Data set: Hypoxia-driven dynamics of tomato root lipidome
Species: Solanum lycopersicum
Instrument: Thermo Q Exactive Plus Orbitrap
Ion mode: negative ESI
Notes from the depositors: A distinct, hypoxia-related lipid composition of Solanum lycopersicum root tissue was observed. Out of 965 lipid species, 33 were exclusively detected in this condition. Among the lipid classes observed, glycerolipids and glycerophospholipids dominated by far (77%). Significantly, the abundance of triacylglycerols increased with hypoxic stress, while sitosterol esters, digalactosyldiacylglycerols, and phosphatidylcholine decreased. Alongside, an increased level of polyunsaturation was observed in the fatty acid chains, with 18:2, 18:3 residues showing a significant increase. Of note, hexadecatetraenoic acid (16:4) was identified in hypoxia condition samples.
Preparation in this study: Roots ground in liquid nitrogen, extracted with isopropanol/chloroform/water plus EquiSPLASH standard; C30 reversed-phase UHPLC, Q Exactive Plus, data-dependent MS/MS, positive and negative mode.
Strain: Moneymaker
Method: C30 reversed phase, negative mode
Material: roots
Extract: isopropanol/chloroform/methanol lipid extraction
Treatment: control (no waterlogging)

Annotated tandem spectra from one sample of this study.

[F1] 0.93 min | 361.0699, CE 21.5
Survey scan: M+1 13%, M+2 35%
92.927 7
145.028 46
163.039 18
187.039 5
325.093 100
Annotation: C15H18ClO8-; most likely C15H18O8 as [M+Cl]-. No structure assigned. This ion alone may not settle the call.
Peak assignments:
- 163.039 C9H7O3-
- 187.039 C5H12ClO5-
- 325.093 C15H17O8-

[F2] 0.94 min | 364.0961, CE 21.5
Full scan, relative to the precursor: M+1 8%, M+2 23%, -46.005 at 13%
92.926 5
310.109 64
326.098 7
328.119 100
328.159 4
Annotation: Composition C18H19ClNO5-; not identified further.
Peak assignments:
- 310.109 C18H16NO4-
- 328.119 C18H18NO5-

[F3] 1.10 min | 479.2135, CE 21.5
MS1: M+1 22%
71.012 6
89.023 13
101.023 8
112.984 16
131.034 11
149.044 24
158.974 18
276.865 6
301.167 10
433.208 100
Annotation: Composition C21H35O12-; not identified further.
Peak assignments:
- 433.208 C20H33O10-

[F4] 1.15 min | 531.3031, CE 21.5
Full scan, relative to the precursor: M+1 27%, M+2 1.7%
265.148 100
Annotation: Composition C24H51O8S2-; not identified further. This ion alone may not settle the call.
Peak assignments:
- 265.148 C12H25O4S-

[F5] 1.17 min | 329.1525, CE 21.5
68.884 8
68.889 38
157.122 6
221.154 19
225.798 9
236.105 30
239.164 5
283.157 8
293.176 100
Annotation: C17H26ClO4-; most likely C17H26O4 as [M+Cl]-. No structure assigned. This ion alone may not settle the call.
Peak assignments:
- 221.154 C14H21O2-
- 239.164 C14H23O3-
- 293.176 C17H25O4-

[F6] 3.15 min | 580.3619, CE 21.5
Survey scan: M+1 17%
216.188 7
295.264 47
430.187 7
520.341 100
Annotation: Composition C28H55NO9P-; not identified further.
Peak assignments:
- 295.264 C19H35O2-
- 520.341 C26H51NO7P-

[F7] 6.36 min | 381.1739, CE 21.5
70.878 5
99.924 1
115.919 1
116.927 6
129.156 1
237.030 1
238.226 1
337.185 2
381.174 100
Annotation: Unassigned.

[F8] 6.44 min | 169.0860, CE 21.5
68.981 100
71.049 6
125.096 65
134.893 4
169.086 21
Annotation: Not annotated.

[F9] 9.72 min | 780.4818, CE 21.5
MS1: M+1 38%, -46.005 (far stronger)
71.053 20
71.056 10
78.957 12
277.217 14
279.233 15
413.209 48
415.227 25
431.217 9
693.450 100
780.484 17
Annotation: Composition C42H71NO10P-; not identified further.
Peak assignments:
- 277.217 C18H29O2-
- 279.233 C18H31O2-
- 413.209 C21H34O6P-
- 415.227 C28H31O3-
- 693.450 C39H66O8P-
- 780.484 precursor

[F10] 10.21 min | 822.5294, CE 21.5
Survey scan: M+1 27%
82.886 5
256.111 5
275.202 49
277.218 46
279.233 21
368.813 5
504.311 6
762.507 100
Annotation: Level 3: PC 36:6 | C44H76NO8P | [M+HCOO]-. Sum composition; the individual chains are not resolved.
Peak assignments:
- 256.111 C12H19NO3P-
- 275.202 C18H27O2-
- 277.218 C18H29O2-
- 279.233 C18H31O2-
- 762.507 C43H73NO8P-

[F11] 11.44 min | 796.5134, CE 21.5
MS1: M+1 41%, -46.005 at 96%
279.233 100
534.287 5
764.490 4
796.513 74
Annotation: Composition C43H75NO10P-; not identified further. This ion alone may not settle the call.
Peak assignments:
- 279.233 C18H31O2-
- 796.513 precursor

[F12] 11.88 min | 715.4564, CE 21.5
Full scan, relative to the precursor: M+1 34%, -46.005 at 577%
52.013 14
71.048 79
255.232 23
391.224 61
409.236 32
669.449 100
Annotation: Composition C38H68O10P-; not identified further.
Peak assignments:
- 255.232 C16H31O2-
- 391.224 C19H36O6P-
- 409.236 C19H38O7P-
- 669.449 C37H66O8P-
